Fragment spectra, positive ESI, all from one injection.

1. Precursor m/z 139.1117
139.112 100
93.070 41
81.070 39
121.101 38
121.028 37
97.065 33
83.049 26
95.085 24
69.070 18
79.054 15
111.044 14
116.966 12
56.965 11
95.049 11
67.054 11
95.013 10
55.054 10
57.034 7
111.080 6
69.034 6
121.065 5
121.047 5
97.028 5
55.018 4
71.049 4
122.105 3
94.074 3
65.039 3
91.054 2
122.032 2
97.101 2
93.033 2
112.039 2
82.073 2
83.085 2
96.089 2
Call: Composition C9H15O+; not identified further. Observed at 220 s.
Peak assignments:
139.112 = C9H15O+ (precursor)
121.101 = C9H13+ loss of H2O
111.080 = C7H11O+ loss of C2H4
97.101 = C7H13+ loss of C2H2O
97.065 = C6H9O+ loss of C3H6
95.085 = C7H11+ loss of C2H4O
95.049 = C6H7O+ loss of C3H8
93.070 = C7H9+ loss of C2H6O
91.054 = C7H7+ loss of C2H8O
83.085 = C6H11+ loss of C3H4O
83.049 = C5H7O+ loss of C4H8
81.070 = C6H9+ loss of C3H6O
79.054 = C6H7+ loss of C3H8O
71.049 = C4H7O+ loss of C5H8
69.070 = C5H9+ loss of C4H6O
69.034 = C4H5O+ loss of C5H10
67.054 = C5H7+ loss of C4H8O
65.039 = C5H5+ loss of C4H10O
57.034 = C3H5O+ loss of C6H10
55.054 = C4H7+ loss of C5H8O
55.018 = C3H3O+ loss of C6H12

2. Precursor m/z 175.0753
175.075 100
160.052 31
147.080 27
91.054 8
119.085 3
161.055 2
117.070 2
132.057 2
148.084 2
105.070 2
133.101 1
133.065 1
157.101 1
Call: Composition C11H11O2+; not identified further. Observed at 221 s.
Chance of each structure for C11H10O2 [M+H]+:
4-Methoxy-1-naphthol, COc1ccc(O)c2ccccc12: 0.37
8-Methoxynaphthalene-1-ol, COc1cccc2cccc(O)c12: 0.06
5-methoxynaphthalen-1-ol, COc1cccc2c(O)cccc12: 0.06
not listed: 0.51
Peak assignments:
175.075 = C11H11O2+ (precursor)
160.052 = C10H8O2+•
147.080 = C10H11O+ loss of CO
133.065 = C9H9O+ loss of C2H2O
119.085 = C9H11+ loss of C2O2
117.070 = C9H9+ loss of C2H2O2
105.070 = C8H9+ loss of C3H2O2
91.054 = C7H7+ loss of C4H4O2

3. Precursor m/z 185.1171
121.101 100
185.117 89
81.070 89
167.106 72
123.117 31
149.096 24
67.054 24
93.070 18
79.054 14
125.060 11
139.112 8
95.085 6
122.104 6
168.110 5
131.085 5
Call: Composition C10H17O3+; not identified further. Observed at 221 s.
Peak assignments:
185.117 = C10H17O3+ (precursor)
167.106 = C10H15O2+ loss of H2O
149.096 = C10H13O+ loss of 2 H2O
139.112 = C9H15O+ loss of CH2O2
131.085 = C10H11+ loss of 3 H2O
125.060 = C7H9O2+ loss of C3H8O
123.117 = C9H15+ loss of CH2O3
121.101 = C9H13+ loss of CH2O2 + H2O
95.085 = C7H11+ loss of C3H6O3
93.070 = C7H9+ loss of C3H8O3
81.070 = C6H9+ loss of C4H8O3
79.054 = C6H7+ loss of C4H10O3
67.054 = C5H7+ loss of C5H10O3

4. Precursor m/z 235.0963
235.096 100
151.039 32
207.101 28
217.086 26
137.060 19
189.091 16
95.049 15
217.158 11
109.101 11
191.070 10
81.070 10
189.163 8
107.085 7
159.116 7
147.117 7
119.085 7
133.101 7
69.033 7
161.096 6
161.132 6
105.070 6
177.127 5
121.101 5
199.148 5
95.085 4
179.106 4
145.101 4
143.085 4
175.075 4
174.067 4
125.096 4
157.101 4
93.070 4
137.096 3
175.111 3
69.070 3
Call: Composition C13H15O4+; not identified further. Observed at 223 s.
Peak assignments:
235.096 = C13H15O4+ (precursor)
217.086 = C13H13O3+ loss of H2O
207.101 = C12H15O3+ loss of CO
191.070 = C11H11O3+ loss of C2H4O
189.091 = C12H13O2+ loss of CH2O2
179.106 = C11H15O2+ loss of C2O2
175.075 = C11H11O2+ loss of C2H4O2
174.067 = C11H10O2+•
161.096 = C11H13O+ loss of C2H2O3
157.101 = C12H13+ loss of CH2O4
151.039 = C8H7O3+ loss of C5H8O
147.117 = C11H15+ loss of C2O4
145.101 = C11H13+ loss of C2H2O4
143.085 = C11H11+ loss of C2H4O4
137.096 = C9H13O+ loss of C4H2O3
137.060 = C8H9O2+ loss of C5H6O2
133.101 = C10H13+ loss of C3H2O4
121.101 = C9H13+ loss of C4H2O4
119.085 = C9H11+ loss of C4H4O4
107.085 = C8H11+ loss of C5H4O4
105.070 = C8H9+ loss of C5H6O4
95.085 = C7H11+ loss of C6H4O4
95.049 = C6H7O+ loss of C7H8O3
93.070 = C7H9+ loss of C6H6O4
81.070 = C6H9+ loss of C7H6O4
69.070 = C5H9+ loss of C8H6O4
69.033 = C4H5O+ loss of C9H10O3

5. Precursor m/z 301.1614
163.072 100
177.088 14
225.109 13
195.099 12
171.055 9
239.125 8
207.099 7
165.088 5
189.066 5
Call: Ion C11H21N6O4+, likely [M+H]+ of C11H20N6O4; structure open. Observed at 223 s.
Chance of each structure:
COCNc1nc(N(CO)COC)nc(N(CO)COC)n1 as [M+H-H2O]+: 0.18
COCNc1nc(NC(C)=O)nc(N(COC)COC)n1 as [M+H]+: 0.07
COCN(CO)c1nc(NCO)nc(N(COC)COC)n1 as [M+H-H2O]+: 0.06
COCNc1nc(N(C)COC)nc(N(C=O)COC)n1 as [M+H]+: 0.04
not listed: 0.65
Peak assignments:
239.125 = C9H15N6O2+ loss of C2H6O2
225.109 = C8H13N6O2+ loss of C3H8O2
207.099 = C8H11N6O+ loss of C3H10O3
195.099 = C7H11N6O+ loss of C4H10O3
165.088 = C6H9N6+ loss of C5H12O4
163.072 = C6H7N6+ loss of C5H14O4

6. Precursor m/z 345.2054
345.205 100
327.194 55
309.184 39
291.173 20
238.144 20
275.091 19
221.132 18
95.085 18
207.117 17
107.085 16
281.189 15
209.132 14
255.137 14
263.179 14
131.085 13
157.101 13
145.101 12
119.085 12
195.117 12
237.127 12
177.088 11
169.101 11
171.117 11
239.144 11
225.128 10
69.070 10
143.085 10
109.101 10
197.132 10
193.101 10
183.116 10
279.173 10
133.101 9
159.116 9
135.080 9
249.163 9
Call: Composition C21H29O4+; not identified further. Observed at 223 s.
Peak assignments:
345.205 = C21H29O4+ (precursor)
327.194 = C21H27O3+ loss of H2O
309.184 = C21H25O2+ loss of 2 H2O
291.173 = C21H23O+ loss of 3 H2O
281.189 = C20H25O+ loss of CH2O2 + H2O
279.173 = C20H23O+ loss of CH6O3
263.179 = C20H23+ loss of CH6O4
255.137 = C17H19O2+ loss of C4H10O2
249.163 = C19H21+ loss of C2H8O4
225.128 = C16H17O+ loss of C5H12O3
209.132 = C16H17+ loss of C5H12O4
197.132 = C15H17+ loss of C6H12O4
195.117 = C15H15+ loss of C6H14O4
183.116 = C14H15+ loss of C7H14O4
171.117 = C13H15+ loss of C8H14O4
169.101 = C13H13+ loss of C8H16O4
159.116 = C12H15+ loss of C9H14O4
157.101 = C12H13+ loss of C9H16O4
145.101 = C11H13+
143.085 = C11H11+
135.080 = C9H11O+
133.101 = C10H13+
131.085 = C10H11+
119.085 = C9H11+
109.101 = C8H13+
107.085 = C8H11+
95.085 = C7H11+
69.070 = C5H9+

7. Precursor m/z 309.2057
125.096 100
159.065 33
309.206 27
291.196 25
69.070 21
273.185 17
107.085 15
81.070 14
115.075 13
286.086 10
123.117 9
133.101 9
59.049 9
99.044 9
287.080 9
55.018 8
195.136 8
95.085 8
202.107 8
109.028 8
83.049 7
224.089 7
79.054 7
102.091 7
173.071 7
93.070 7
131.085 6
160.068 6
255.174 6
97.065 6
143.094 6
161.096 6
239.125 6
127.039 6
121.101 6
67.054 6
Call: Composition C18H29O4+; not identified further. Observed at 223 s.
Peak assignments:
309.206 = C18H29O4+ (precursor)
291.196 = C18H27O3+ loss of H2O
273.185 = C18H25O2+ loss of 2 H2O
255.174 = C18H23O+ loss of 3 H2O
161.096 = C11H13O+ loss of C7H16O3
159.065 = C7H11O4+ loss of C11H18
133.101 = C10H13+ loss of C8H16O4
131.085 = C10H11+ loss of C8H18O4
127.039 = C6H7O3+ loss of C12H22O
125.096 = C8H13O+ loss of C10H16O3
123.117 = C9H15+ loss of C9H14O4
121.101 = C9H13+ loss of C9H16O4
115.075 = C6H11O2+ loss of C12H18O2
109.028 = C6H5O2+
107.085 = C8H11+
99.044 = C5H7O2+
97.065 = C6H9O+
95.085 = C7H11+
93.070 = C7H9+
83.049 = C5H7O+
81.070 = C6H9+
79.054 = C6H7+
69.070 = C5H9+
67.054 = C5H7+
59.049 = C3H7O+
55.018 = C3H3O+

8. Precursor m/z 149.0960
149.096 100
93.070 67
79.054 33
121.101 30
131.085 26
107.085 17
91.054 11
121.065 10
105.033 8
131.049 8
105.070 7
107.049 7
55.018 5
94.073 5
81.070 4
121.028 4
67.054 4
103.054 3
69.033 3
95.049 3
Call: Composition C10H13O+; not identified further. Observed at 224 s.
Peak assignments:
149.096 = C10H13O+ (precursor)
131.085 = C10H11+ loss of H2O
121.101 = C9H13+ loss of CO
121.065 = C8H9O+ loss of C2H4
107.085 = C8H11+ loss of C2H2O
107.049 = C7H7O+ loss of C3H6
105.070 = C8H9+ loss of C2H4O
105.033 = C7H5O+ loss of C3H8
103.054 = C8H7+ loss of C2H6O
95.049 = C6H7O+ loss of C4H6
93.070 = C7H9+ loss of C3H4O
91.054 = C7H7+ loss of C3H6O
81.070 = C6H9+ loss of C4H4O
79.054 = C6H7+ loss of C4H6O
69.033 = C4H5O+ loss of C6H8
67.054 = C5H7+ loss of C5H6O
55.018 = C3H3O+ loss of C7H10

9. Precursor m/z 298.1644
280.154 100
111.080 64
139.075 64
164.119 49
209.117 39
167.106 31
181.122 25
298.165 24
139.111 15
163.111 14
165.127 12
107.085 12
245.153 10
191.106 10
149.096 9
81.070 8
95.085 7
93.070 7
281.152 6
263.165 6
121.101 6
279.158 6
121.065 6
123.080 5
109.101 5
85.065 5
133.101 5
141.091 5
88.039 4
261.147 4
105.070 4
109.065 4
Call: Ion formula probably C15H24NO5+. Observed at 224 s.
Peak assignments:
298.165 = C15H24NO5+ (precursor)
280.154 = C15H22NO4+ loss of H2O
209.117 = C12H17O3+ loss of C3H7NO2
191.106 = C12H15O2+ loss of C3H9NO3
181.122 = C11H17O2+ loss of C4H7NO3
167.106 = C10H15O2+ loss of C5H9NO3
165.127 = C11H17O+ loss of C4H7NO4
164.119 = C11H16O+•
163.111 = C11H15O+ loss of C4H9NO4
149.096 = C10H13O+ loss of C5H11NO4
141.091 = C8H13O2+ loss of C7H11NO3
139.111 = C9H15O+ loss of C6H9NO4
139.075 = C8H11O2+ loss of C7H13NO3
133.101 = C10H13+ loss of C5H11NO5
123.080 = C8H11O+ loss of C7H13NO4
121.101 = C9H13+ loss of C6H11NO5
121.065 = C8H9O+ loss of C7H15NO4
111.080 = C7H11O+ loss of C8H13NO4
109.101 = C8H13+ loss of C7H11NO5
109.065 = C7H9O+ loss of C8H15NO4
107.085 = C8H11+ loss of C7H13NO5
105.070 = C8H9+ loss of C7H15NO5
95.085 = C7H11+
93.070 = C7H9+
88.039 = C3H6NO2+
85.065 = C5H9O+
81.070 = C6H9+

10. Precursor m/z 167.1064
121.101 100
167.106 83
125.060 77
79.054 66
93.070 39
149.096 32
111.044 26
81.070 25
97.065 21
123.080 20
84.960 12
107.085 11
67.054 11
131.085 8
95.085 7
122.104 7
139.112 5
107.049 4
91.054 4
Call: Composition C10H15O2+; not identified further. Observed at 226 s.
Peak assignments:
167.106 = C10H15O2+ (precursor)
149.096 = C10H13O+ loss of H2O
139.112 = C9H15O+ loss of CO
131.085 = C10H11+ loss of 2 H2O
125.060 = C7H9O2+ loss of C3H6
123.080 = C8H11O+ loss of C2H4O
121.101 = C9H13+ loss of CH2O2
111.044 = C6H7O2+ loss of C4H8
107.085 = C8H11+ loss of C2H4O2
107.049 = C7H7O+ loss of C3H8O
97.065 = C6H9O+ loss of C4H6O
95.085 = C7H11+ loss of C3H4O2
93.070 = C7H9+ loss of C3H6O2
91.054 = C7H7+ loss of C3H8O2
81.070 = C6H9+ loss of C4H6O2
79.054 = C6H7+ loss of C4H8O2
67.054 = C5H7+ loss of C5H8O2

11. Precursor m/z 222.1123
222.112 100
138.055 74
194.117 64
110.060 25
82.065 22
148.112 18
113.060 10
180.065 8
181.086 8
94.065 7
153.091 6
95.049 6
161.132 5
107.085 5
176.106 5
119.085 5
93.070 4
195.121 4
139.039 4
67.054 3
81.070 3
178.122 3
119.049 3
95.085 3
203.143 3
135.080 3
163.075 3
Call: Composition C12H16NO3+; not identified further. Observed at 227 s.
Peak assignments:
222.112 = C12H16NO3+ (precursor)
194.117 = C11H16NO2+ loss of CO
181.086 = C10H13O3+ loss of C2H3N
180.065 = C9H10NO3+ loss of C3H6
178.122 = C11H16NO+ loss of CO2
176.106 = C11H14NO+ loss of CH2O2
163.075 = C10H11O2+ loss of C2H5NO
153.091 = C9H13O2+ loss of C3H3NO
148.112 = C10H14N+ loss of C2H2O3
139.039 = C7H7O3+ loss of C5H9N
138.055 = C7H8NO2+ loss of C5H8O
135.080 = C9H11O+ loss of C3H5NO2
119.085 = C9H11+ loss of C3H5NO3
119.049 = C8H7O+ loss of C4H9NO2
113.060 = C6H9O2+ loss of C6H7NO
110.060 = C6H8NO+ loss of C6H8O2
107.085 = C8H11+ loss of C4H5NO3
95.085 = C7H11+ loss of C5H5NO3
95.049 = C6H7O+ loss of C6H9NO2
94.065 = C6H8N+ loss of C6H8O3
93.070 = C7H9+ loss of C5H7NO3
82.065 = C5H8N+ loss of C7H8O3
81.070 = C6H9+ loss of C6H7NO3
67.054 = C5H7+ loss of C7H9NO3

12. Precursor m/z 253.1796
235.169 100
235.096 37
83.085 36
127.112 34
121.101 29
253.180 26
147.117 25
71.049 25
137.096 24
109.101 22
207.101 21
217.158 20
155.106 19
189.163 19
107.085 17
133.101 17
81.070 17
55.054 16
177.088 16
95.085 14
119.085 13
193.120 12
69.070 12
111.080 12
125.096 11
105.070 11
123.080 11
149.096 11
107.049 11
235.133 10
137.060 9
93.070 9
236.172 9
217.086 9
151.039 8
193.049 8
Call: Composition C15H25O3+; not identified further. Observed at 227 s.
Peak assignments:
253.180 = C15H25O3+ (precursor)
235.169 = C15H23O2+ loss of H2O
217.158 = C15H21O+ loss of 2 H2O
189.163 = C14H21+ loss of CH2O2 + H2O
155.106 = C9H15O2+ loss of C6H10O
149.096 = C10H13O+ loss of C5H12O2
147.117 = C11H15+ loss of C4H10O3
137.096 = C9H13O+ loss of C6H12O2
137.060 = C8H9O2+ loss of C7H16O
133.101 = C10H13+ loss of C5H12O3
127.112 = C8H15O+ loss of C7H10O2
125.096 = C8H13O+ loss of C7H12O2
123.080 = C8H11O+ loss of C7H14O2
121.101 = C9H13+ loss of C6H12O3
119.085 = C9H11+ loss of C6H14O3
111.080 = C7H11O+ loss of C8H14O2
109.101 = C8H13+ loss of C7H12O3
107.085 = C8H11+ loss of C7H14O3
107.049 = C7H7O+ loss of C8H18O2
105.070 = C8H9+ loss of C7H16O3
95.085 = C7H11+ loss of C8H14O3
93.070 = C7H9+ loss of C8H16O3
83.085 = C6H11+ loss of C9H14O3
81.070 = C6H9+ loss of C9H16O3
71.049 = C4H7O+ loss of C11H18O2
69.070 = C5H9+ loss of C10H16O3
55.054 = C4H7+ loss of C11H18O3

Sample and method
Species: Alternaria
Instrument: Q Exactive
Method: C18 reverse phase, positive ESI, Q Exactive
Material: fungal culture extract
Extract: ethyl acetate
Time: 3 weeks
Study: Chemical and Genetic Fungal Diversity
Repository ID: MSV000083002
